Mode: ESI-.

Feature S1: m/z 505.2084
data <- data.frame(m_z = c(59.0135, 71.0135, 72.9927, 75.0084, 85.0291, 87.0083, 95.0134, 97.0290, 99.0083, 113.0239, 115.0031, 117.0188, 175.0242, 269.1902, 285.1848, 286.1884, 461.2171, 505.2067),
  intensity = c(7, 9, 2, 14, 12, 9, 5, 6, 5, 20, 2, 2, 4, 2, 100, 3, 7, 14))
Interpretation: Ion C26H33O10-, likely [M-H]- of C26H34O10; structure open. RT = 353 s CE 35.
Peak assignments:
- 505.2067 C26H33O10- (precursor)
- 461.2171 C25H33O8- (CO2 lost)
- 285.1848 C19H25O2-
- 175.0242 C6H7O6-
- 113.0239 C5H5O3-
- 99.0083 C4H3O3-
- 97.0290 C5H5O2-
- 95.0134 C5H3O2-
- 87.0083 C3H3O3-
- 85.0291 C4H5O2-
- 75.0084 C2H3O3-
- 71.0135 C3H3O2-
- 59.0135 C2H3O2-

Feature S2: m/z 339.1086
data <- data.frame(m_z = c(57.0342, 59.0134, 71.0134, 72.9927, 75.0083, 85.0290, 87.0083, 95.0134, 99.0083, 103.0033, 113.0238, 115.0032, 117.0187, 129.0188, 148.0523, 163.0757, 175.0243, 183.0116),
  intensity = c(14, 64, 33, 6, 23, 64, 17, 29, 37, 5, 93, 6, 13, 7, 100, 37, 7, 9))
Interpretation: Ion C16H19O8-, likely [M-H]- of C16H20O8; structure open. Class: Organooxygen compounds. RT = 355 s CE 35.
Peak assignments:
- 175.0243 C6H7O6- (C10H12O2 lost)
- 163.0757 C10H11O2- (C6H8O6 lost)
- 148.0523 C9H8O2-•
- 129.0188 C5H5O4-
- 117.0187 C4H5O4-
- 115.0032 C4H3O4-
- 113.0238 C5H5O3-
- 103.0033 C3H3O4-
- 99.0083 C4H3O3-
- 95.0134 C5H3O2-
- 87.0083 C3H3O3-
- 85.0290 C4H5O2-
- 75.0083 C2H3O3-
- 72.9927 C2HO3-
- 71.0134 C3H3O2-
- 59.0134 C2H3O2-
- 57.0342 C3H5O-

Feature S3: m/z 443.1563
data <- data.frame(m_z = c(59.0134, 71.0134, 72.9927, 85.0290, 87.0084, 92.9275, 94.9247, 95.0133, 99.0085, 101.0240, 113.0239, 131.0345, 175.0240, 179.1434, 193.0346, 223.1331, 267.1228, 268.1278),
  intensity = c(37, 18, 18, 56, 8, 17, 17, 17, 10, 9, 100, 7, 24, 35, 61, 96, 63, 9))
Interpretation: Ion C20H27O11-, likely [M-H]- of C20H28O11; structure open. RT = 378 s CE 35.
Structure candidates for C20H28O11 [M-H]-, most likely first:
- 10% CC12CCC(C(=O)OC3OC(C(=O)O)C(O)C(O)C3O)C(CCC(=O)O)C1CCC2=O
- 3% CCCCCc1oc(CCC(=O)OC2OC(C(=O)O)C(O)C(O)C2O)c(C(=O)O)c1C (in silico)
- 87% something else
Peak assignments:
- 267.1228 C14H19O5- (C6H8O6 lost)
- 223.1331 C13H19O3-
- 193.0346 C6H9O7-
- 179.1434 C12H19O-
- 175.0240 C6H7O6-
- 131.0345 C5H7O4-
- 113.0239 C5H5O3-
- 101.0240 C4H5O3-
- 99.0085 C4H3O3-
- 95.0133 C5H3O2-
- 87.0084 C3H3O3-
- 85.0290 C4H5O2-
- 72.9927 C2HO3-
- 71.0134 C3H3O2-
- 59.0134 C2H3O2-

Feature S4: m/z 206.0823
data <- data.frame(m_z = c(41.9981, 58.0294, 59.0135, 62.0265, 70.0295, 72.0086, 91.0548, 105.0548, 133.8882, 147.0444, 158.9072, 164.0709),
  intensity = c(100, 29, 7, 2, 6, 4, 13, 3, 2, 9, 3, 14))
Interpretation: C11H13NO3, seen as [M-H]-. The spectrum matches N-acetylphenylalanine, CC(=O)NC(Cc1ccccc1)C(=O)O (MSI level 2). Belongs to Organic acids and derivatives > Carboxylic acids and derivatives. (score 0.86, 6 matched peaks). RT = 326 s CE 35.
Peak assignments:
- 147.0444 C9H7O2- from *C(Cc1ccccc1)C(=O)O
- 91.0548 C7H7- from *Cc1ccccc1
- 72.0086 C2H2NO2- (C9H10O lost)
- 70.0295 C3H4NO- (C8H8O2 lost)
- 58.0294 C2H4NO- (C9H8O2 lost)
- 41.9981 CNO- cyanate

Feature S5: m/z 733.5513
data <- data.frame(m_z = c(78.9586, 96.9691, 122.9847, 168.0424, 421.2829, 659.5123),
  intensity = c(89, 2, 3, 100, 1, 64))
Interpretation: Lipid SM 32:1;O2 (C37H75N2O6P, [M+CH3COO]-); chains and positions are not fixed. RT = 319 s CE 35.
Peak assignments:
- 168.0424 C4H11NO4P-
- 78.9586 O3P-

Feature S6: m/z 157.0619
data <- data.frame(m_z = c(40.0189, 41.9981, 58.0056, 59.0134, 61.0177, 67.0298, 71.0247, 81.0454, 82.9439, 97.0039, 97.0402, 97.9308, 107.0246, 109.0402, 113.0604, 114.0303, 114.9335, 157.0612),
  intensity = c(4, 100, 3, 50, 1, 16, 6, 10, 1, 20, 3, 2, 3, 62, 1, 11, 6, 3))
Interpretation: Ion C6H9N2O3-, likely [M-H]- of C6H10N2O3; structure open. Class: Azoles. RT = 322 s CE 35.
Structure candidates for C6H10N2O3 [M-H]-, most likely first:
- 48% 1-(1H-imidazol-4-yl)propane-1,2,3-triol, OCC(O)C(O)c1c[nH]cn1
- 4% 1-(1H-pyrazol-4-yl)propane-1,2,3-triol, OCC(O)C(O)c1cn[nH]c1
- 48% something else
Peak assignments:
- 157.0612 C6H9N2O3- (precursor)
- 109.0402 C5H5N2O- (CH4O2 lost)
- 97.0039 C3HN2O2- (C3H8O lost)
- 81.0454 C4H5N2- (C2H4O3 lost)
- 71.0247 C2H3N2O- (C4H6O2 lost)
- 67.0298 C3H3N2- (C3H6O3 lost)
- 59.0134 C2H3O2- (C4H6N2O lost)
- 41.9981 CNO- (C5H9NO2 lost)

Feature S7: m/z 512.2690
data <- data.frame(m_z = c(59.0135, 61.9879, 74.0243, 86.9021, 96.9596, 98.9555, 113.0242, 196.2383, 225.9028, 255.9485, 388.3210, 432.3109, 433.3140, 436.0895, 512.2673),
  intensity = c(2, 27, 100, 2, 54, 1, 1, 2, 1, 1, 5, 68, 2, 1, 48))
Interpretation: The ion is C26H42NO7S-. Class: Steroids and steroid derivatives. RT = 346 s CE 35.
Peak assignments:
- 512.2673 C26H42NO7S- (precursor)
- 432.3109 C26H42NO4- (SO3 lost)
- 388.3210 C25H42NO2- (CO5S lost)
- 96.9596 HO4S-
- 74.0243 C2H4NO2-

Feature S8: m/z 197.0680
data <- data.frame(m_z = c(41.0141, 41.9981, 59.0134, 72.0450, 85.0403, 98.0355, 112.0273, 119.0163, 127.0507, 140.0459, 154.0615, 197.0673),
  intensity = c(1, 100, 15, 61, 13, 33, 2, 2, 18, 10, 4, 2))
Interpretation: 5-Acetylamino-6-amino-3-methyluracil, C7H10N4O3, [M-H]-, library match (level 2). SMILES CC(=O)Nc1c(N)[nH]c(=O)n(C)c1=O. Class: Organic nitrogen compounds / Organonitrogen compounds. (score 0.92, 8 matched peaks). RT = 318 s CE 35.
Peak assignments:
- 197.0673 C7H9N4O3- (precursor)
- 154.0615 C6H8N3O2- (HNCO lost)
- 140.0459 C5H6N3O2- from *c1c(N)[nH]c(=O)n(C)c1=O
- 127.0507 C5H7N2O2- (C2H2N2O lost)
- 98.0355 C3H4N3O- (C4H5NO2 lost)
- 85.0403 C3H5N2O- (C4H4N2O2 lost)
- 72.0450 C3H6NO- (C4H3N3O2 lost)
- 41.9981 CNO- cyanate

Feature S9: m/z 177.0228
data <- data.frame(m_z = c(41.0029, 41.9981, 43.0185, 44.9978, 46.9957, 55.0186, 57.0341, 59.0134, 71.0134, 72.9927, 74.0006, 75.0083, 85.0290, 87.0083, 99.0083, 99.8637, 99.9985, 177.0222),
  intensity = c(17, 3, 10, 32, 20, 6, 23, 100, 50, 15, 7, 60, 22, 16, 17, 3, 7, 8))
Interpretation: Ion C6H9O4S-, likely [M-H]- of C6H10O4S; structure open. Class: Organooxygen compounds. RT = 298 s CE 35.
Structure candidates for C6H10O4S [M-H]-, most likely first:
- 13% 2,3-dihydroxy-5-methylthio-4-pentenoic acid, CSC=CC(O)C(O)C(=O)O
- 10% CSCC1OC(=O)C(O)C1O (in silico)
- 4% 3-hydroxy-5-methylsulfanyloxolane-2-carboxylic acid, CSC1CC(O)C(C(=O)O)O1
- 73% something else
Peak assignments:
- 177.0222 C6H9O4S- (precursor)
- 99.0083 C4H3O3- (C2H6OS lost)
- 87.0083 C3H3O3- (C3H6OS lost)
- 85.0290 C4H5O2- (C2H4O2S lost)
- 75.0083 C2H3O3- (C4H6OS lost)
- 72.9927 C2HO3- (C4H8OS lost)
- 71.0134 C3H3O2- (C3H6O2S lost)
- 59.0134 C2H3O2- (C4H6O2S lost)
- 57.0341 C3H5O- (C3H4O3S lost)
- 55.0186 C3H3O- (C3H6O3S lost)
- 46.9957 CH3S- (C5H6O4 lost)
- 44.9978 CHO2- (C5H8O2S lost)
- 43.0185 C2H3O- (C4H6O3S lost)
- 41.0029 C2HO- (C4H8O3S lost)

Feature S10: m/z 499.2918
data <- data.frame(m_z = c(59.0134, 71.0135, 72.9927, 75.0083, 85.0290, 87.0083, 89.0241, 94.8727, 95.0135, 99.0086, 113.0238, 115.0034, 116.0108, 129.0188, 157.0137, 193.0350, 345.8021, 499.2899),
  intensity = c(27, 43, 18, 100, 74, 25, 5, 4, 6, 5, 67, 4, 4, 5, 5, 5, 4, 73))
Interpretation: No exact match. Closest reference: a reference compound, CC(=O)OC(COC1OC(CO)C(O)C(O)C1O)C1(C)C=C2CCC3C(C)(C)C(O)CCC3(C)C2CC1 ([M-H]- 525.3069), shifted by -26.0157 (-C2H2). Ion C26H43O9-, neutral C26H44O9. The scaffold is a hypothesis. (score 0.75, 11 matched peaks). RT = 347 s CE 35.
Peak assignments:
- 499.2899 C26H43O9- (precursor)
- 129.0188 C5H5O4-
- 113.0238 C5H5O3-
- 99.0086 C4H3O3-
- 95.0135 C5H3O2-
- 89.0241 C3H5O3-
- 87.0083 C3H3O3-
- 85.0290 C4H5O2-
- 75.0083 C2H3O3-
- 72.9927 C2HO3-
- 71.0135 C3H3O2-
- 59.0134 C2H3O2-

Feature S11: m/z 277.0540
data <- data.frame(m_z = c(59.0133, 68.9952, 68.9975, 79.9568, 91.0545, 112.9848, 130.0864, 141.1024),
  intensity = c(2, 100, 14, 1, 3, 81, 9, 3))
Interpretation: Ion C8H12F3O7-, likely [M+CF3COO]- of C6H12O5; structure open. Another ion of the same compound would help confirm this. RT = 326 s CE 35.
Peak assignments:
- 112.9848 C2F3O2- (C6H12O5 lost)
- 68.9975 C3HO2-
- 68.9952 CF3-

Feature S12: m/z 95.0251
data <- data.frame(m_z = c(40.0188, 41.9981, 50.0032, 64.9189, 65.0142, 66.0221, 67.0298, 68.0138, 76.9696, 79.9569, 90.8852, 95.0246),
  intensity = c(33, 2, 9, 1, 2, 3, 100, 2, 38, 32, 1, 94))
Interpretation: Ion C4H3N2O-, likely [M-H]- of C4H4N2O; structure open. RT = 302 s CE 35.
Structure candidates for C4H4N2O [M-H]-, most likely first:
- 24% 1H-imidazole-5-carbaldehyde, O=Cc1cnc[nH]1
- 3% 2-Hydroxypyrazine, O=c1cncc[nH]1
- 73% something else
Peak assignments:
- 95.0246 C4H3N2O- (precursor)
- 67.0298 C3H3N2- (CO lost)
- 50.0032 C3N- (CH3NO lost)
- 40.0188 C2H2N- (C2HNO lost)

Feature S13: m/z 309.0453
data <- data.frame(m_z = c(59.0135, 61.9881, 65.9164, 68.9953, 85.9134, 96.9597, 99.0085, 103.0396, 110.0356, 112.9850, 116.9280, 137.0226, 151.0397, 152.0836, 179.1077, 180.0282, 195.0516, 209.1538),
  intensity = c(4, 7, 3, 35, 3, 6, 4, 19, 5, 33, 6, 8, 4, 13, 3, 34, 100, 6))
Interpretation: The ion is C9H8F3N4O5-. Class: Imidazopyrimidines. Another ion of the same compound would help confirm this. RT = 345 s CE 35.
Peak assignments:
- 112.9850 C2F3O2- (C7H8N4O3 lost)
- 103.0396 C4H7O3-
- 68.9953 CF3-
- 59.0135 C2H3O2-

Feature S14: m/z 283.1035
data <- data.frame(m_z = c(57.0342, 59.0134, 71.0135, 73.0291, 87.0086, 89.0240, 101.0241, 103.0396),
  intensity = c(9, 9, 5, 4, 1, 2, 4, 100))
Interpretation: The ion is C10H19O9-. RT = 330 s CE 35.
Peak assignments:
- 103.0396 C4H7O3- (C6H12O6 lost)
- 71.0135 C3H3O2-
- 59.0134 C2H3O2-
- 57.0342 C3H5O-

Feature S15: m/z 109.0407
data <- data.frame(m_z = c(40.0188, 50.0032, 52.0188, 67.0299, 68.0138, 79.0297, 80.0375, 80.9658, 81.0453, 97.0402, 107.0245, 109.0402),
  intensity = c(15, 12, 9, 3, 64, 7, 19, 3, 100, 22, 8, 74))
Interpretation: The ion is C5H5N2O-. Class: Azoles. RT = 334 s CE 35.
Peak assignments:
- 109.0402 C5H5N2O- (precursor)
- 81.0453 C4H5N2- (CO lost)
- 80.0375 C4H4N2-•
- 79.0297 C4H3N2- (CH2O lost)
- 68.0138 C3H2NO- (C2H3N lost)
- 52.0188 C3H2N- (C2H3NO lost)
- 50.0032 C3N- (C2H5NO lost)
- 40.0188 C2H2N- (C3H3NO lost)

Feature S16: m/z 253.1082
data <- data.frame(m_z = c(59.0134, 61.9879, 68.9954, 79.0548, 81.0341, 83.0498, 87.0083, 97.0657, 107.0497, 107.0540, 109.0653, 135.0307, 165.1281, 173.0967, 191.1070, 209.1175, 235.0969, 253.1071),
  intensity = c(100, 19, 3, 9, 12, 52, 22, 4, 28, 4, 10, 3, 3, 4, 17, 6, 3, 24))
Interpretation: The ion is C13H17O5-. RT = 271 s CE 35.
Peak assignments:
- 253.1071 C13H17O5- (precursor)
- 209.1175 C12H17O3- (CO2 lost)
- 191.1070 C12H15O2- (CH2O3 lost)
- 173.0967 C12H13O- (CH4O4 lost)
- 109.0653 C7H9O- (C6H8O4 lost)
- 107.0497 C7H7O- (C6H10O4 lost)
- 87.0083 C3H3O3- (C10H14O2 lost)
- 83.0498 C5H7O- (C8H10O4 lost)
- 81.0341 C5H5O- (C8H12O4 lost)
- 79.0548 C6H7- (C7H10O5 lost)
- 59.0134 C2H3O2- (C11H14O3 lost)

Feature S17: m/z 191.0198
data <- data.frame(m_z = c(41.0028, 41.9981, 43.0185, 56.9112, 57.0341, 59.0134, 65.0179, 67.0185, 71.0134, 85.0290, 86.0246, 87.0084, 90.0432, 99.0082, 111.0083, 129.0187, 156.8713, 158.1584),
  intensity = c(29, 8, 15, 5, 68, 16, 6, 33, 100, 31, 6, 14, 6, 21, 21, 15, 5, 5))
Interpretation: Ion C6H7O7-, likely [M-H]- of C6H8O7; structure open. RT = 342 s CE 35.
Structure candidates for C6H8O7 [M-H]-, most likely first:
- 28% Citric acid, O=C(O)CC(O)(CC(=O)O)C(=O)O
- 12% 3,5,6-trihydroxy-4-oxooxane-2-carboxylic acid, O=C1C(O)C(O)OC(C(=O)O)C1O
- 10% Isocitric acid, O=C(O)CC(C(=O)O)C(O)C(=O)O
- 8% Glucaro-1,4-lactone, O=C1OC(C(O)C(=O)O)C(O)C1O
- 42% something else
Peak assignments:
- 129.0187 C5H5O4- (CH2O3 lost)
- 111.0083 C5H3O3- (CH4O4 lost)
- 99.0082 C4H3O3- (C2H4O4 lost)
- 87.0084 C3H3O3- (C3H4O4 lost)
- 85.0290 C4H5O2- (C2H2O5 lost)
- 71.0134 C3H3O2- (C3H4O5 lost)
- 67.0185 C4H3O- (C2H4O6 lost)
- 59.0134 C2H3O2- (C4H4O5 lost)
- 57.0341 C3H5O- (C3H2O6 lost)
- 43.0185 C2H3O- (C4H4O6 lost)
- 41.0028 C2HO- (C4H6O6 lost)

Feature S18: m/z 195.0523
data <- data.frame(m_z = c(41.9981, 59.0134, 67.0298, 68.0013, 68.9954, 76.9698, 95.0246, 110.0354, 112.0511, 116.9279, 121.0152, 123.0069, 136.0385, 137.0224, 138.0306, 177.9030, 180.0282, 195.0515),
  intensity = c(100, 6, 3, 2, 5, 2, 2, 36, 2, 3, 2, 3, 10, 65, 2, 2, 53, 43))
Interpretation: The ion is C7H7N4O3-. Class: Imidazopyrimidines. May be an in-source fragment of S13. RT = 343 s CE 35.
Peak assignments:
- 195.0515 C7H7N4O3- (precursor)
- 180.0282 C6H4N4O3-•
- 137.0224 C5H3N3O2-•
- 110.0354 C4H4N3O- (C3H3NO2 lost)
- 59.0134 C2H3O2- (C5H4N4O lost)
- 41.9981 CNO- (C6H7N3O2 lost)

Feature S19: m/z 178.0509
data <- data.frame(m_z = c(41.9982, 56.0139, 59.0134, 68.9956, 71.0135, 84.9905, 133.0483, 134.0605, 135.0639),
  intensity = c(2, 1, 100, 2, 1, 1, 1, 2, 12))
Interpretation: The ion is C9H8NO3-. RT = 345 s CE 35.
Peak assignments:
- 59.0134 C2H3O2- (C7H5NO lost)

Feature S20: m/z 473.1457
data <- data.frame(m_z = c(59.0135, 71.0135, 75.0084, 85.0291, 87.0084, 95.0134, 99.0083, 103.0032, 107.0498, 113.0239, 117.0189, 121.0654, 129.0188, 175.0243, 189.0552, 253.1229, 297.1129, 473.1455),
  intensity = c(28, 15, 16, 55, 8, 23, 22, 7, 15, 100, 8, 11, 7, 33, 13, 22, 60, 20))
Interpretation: The ion is C24H25O10-. RT = 349 s CE 35.
Peak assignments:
- 473.1455 C24H25O10- (precursor)
- 253.1229 C17H17O2-
- 189.0552 C11H9O3-
- 175.0243 C6H7O6-
- 129.0188 C5H5O4-
- 121.0654 C8H9O-
- 117.0189 C4H5O4-
- 113.0239 C5H5O3-
- 107.0498 C7H7O-
- 103.0032 C3H3O4-
- 99.0083 C4H3O3-
- 95.0134 C5H3O2-
- 87.0084 C3H3O3-
- 85.0291 C4H5O2-
- 75.0084 C2H3O3-
- 71.0135 C3H3O2-
- 59.0135 C2H3O2-

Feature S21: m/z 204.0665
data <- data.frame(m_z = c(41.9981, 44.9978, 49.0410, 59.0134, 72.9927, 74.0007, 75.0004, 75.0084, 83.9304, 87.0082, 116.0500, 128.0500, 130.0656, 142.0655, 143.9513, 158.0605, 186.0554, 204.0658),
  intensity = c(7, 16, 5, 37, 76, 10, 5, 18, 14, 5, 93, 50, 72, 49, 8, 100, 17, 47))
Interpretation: [M-H]-, C11H11NO3, O=C(O)C(O)Cc1c[nH]c2ccccc12, Indolelactic acid [level 2]. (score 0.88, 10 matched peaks). RT = 267 s CE 35.
Peak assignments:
- 204.0658 C11H10NO3- (precursor)
- 186.0554 C11H8NO2- (H2O lost)
- 158.0605 C10H8NO- (CH2O2 lost)
- 142.0655 C10H8N- (CH2O3 lost)
- 130.0656 C9H8N- from *Cc1c[nH]c2ccccc12
- 128.0500 C9H6N- from *Cc1c[nH]c2ccccc12
- 116.0500 C8H6N- from *c1c[nH]c2ccccc12
- 75.0084 C2H3O3- (C9H7N lost)
- 72.9927 C2HO3- (C9H9N lost)
- 44.9978 CHO2- (C10H9NO lost)

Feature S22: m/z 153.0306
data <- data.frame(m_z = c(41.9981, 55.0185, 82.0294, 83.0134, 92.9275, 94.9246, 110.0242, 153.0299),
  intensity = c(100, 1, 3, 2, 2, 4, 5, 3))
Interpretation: The ion is C6H5N2O3-. RT = 379 s CE 35.
Peak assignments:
- 153.0299 C6H5N2O3- (precursor)
- 110.0242 C5H4NO2- (HNCO lost)
- 41.9981 CNO- (C5H5NO2 lost)

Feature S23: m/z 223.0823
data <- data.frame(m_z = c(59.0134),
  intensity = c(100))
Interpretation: Ion C8H15O7-, likely [M+CH3COO]- of C6H12O5; structure open. Class: Organooxygen compounds. Another ion of the same compound would help confirm this. RT = 333 s CE 35.
Peak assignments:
- 59.0134 C2H3O2- (C6H12O5 lost)

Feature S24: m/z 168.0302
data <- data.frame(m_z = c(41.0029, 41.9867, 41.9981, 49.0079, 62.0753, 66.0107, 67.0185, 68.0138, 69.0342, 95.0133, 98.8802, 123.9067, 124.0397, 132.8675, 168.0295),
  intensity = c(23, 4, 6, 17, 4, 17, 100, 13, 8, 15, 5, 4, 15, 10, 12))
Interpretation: Putatively N-(2-furoyl)glycine (C7H7NO4, [M-H]-): O=C(O)CNC(=O)c1ccco1. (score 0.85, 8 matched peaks). RT = 357 s CE 35.
Peak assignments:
- 168.0295 C7H6NO4- (precursor)
- 124.0397 C6H6NO2- (CO2 lost)
- 95.0133 C5H3O2- from *C(=O)c1ccco1
- 69.0342 C4H5O- (C3HNO3 lost)
- 68.0138 C3H2NO- (C4H4O3 lost)
- 67.0185 C4H3O- from *c1ccco1
- 66.0107 C4H2O-•
- 49.0079 C4H- (C3H5NO4 lost)
- 41.0029 C2HO- (C5H5NO3 lost)

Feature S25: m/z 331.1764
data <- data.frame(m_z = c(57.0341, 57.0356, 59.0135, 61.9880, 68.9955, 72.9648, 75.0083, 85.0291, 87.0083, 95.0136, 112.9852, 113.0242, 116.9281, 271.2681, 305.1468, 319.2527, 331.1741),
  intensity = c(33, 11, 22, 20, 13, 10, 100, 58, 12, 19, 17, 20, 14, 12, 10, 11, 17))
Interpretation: The ion is C16H27O7-. RT = 344 s CE 35.
Peak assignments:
- 331.1741 C16H27O7- (precursor)
- 113.0242 C5H5O3-
- 95.0136 C5H3O2-
- 87.0083 C3H3O3-
- 85.0291 C4H5O2-
- 75.0083 C2H3O3-
- 59.0135 C2H3O2-
- 57.0341 C3H5O-

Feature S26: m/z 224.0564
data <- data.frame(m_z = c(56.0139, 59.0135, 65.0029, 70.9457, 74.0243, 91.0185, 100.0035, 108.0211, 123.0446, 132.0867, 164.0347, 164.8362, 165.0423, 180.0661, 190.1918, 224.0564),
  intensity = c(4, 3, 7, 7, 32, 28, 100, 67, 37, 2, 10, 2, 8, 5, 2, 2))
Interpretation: The ion is C10H10NO5-. Class: Carboxylic acids and derivatives. RT = 370 s CE 35.
Peak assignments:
- 224.0564 C10H10NO5- (precursor)
- 180.0661 C9H10NO3- (CO2 lost)
- 164.0347 C8H6NO3- (C2H4O2 lost)
- 123.0446 C7H7O2- (C3H3NO3 lost)
- 108.0211 C6H4O2-•
- 100.0035 C3H2NO3- (C7H8O2 lost)
- 74.0243 C2H4NO2- (C8H6O3 lost)
- 65.0029 C4HO- (C6H9NO4 lost)

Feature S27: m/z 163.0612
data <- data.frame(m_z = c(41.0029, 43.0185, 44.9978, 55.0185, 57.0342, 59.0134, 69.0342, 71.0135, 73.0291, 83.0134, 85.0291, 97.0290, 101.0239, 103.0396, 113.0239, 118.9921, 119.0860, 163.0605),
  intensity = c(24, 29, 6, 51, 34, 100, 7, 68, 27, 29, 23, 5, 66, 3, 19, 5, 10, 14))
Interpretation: The ion is C6H11O5-. Class: Organooxygen compounds. RT = 324 s CE 35.
Peak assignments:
- 163.0605 C6H11O5- (precursor)
- 113.0239 C5H5O3- (CH6O2 lost)
- 101.0239 C4H5O3- (C2H6O2 lost)
- 97.0290 C5H5O2- (CH6O3 lost)
- 85.0291 C4H5O2- (C2H6O3 lost)
- 83.0134 C4H3O2- (C2H8O3 lost)
- 73.0291 C3H5O2- (C3H6O3 lost)
- 71.0135 C3H3O2- (C3H8O3 lost)
- 69.0342 C4H5O- (C2H6O4 lost)
- 59.0134 C2H3O2- (C4H8O3 lost)
- 57.0342 C3H5O- (C3H6O4 lost)
- 55.0185 C3H3O- (C3H8O4 lost)
- 44.9978 CHO2- (C5H10O3 lost)
- 43.0185 C2H3O- (C4H8O4 lost)
- 41.0029 C2HO- (C4H10O4 lost)

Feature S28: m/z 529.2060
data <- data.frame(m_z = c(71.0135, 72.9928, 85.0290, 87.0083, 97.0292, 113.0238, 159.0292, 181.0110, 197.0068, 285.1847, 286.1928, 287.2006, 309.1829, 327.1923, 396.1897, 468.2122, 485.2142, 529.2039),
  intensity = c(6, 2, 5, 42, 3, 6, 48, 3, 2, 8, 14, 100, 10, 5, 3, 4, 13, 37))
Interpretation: Ion C26H34NaO10-, likely [M+Na-2H]- of C26H36O10; structure open. Another ion of the same compound would help confirm this. RT = 347 s CE 35.
Peak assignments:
- 529.2039 C26H34NaO10- (precursor)
- 485.2142 C25H34NaO8- (CO2 lost)
- 327.1923 C19H28NaO3-
- 309.1829 C19H26NaO2-
- 287.2006 C19H27O2-
- 286.1928 C19H26O2-•
- 285.1847 C19H25O2-
- 159.0292 C6H7O5-
- 113.0238 C5H5O3-
- 87.0083 C3H3O3-
- 85.0290 C4H5O2-
- 71.0135 C3H3O2-

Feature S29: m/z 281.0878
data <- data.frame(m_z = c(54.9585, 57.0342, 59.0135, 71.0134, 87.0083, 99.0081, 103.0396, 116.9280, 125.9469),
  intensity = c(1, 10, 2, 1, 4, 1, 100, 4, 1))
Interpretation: The ion is C10H17O9-. RT = 340 s CE 35.
Peak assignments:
- 103.0396 C4H7O3- (C6H10O6 lost)
- 57.0342 C3H5O-

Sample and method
Sample origin: Homo sapiens
Instrument: Thermo Orbitrap Fusion Lumos Tribrid
Study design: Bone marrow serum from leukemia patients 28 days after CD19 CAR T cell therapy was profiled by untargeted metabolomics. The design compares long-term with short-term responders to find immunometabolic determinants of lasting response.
Time: day 28 after CAR T infusion
Material: bone marrow serum
Method: HILIC negative
Clinical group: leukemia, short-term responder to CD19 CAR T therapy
Treatment: CD19 CAR T cell therapy
Project: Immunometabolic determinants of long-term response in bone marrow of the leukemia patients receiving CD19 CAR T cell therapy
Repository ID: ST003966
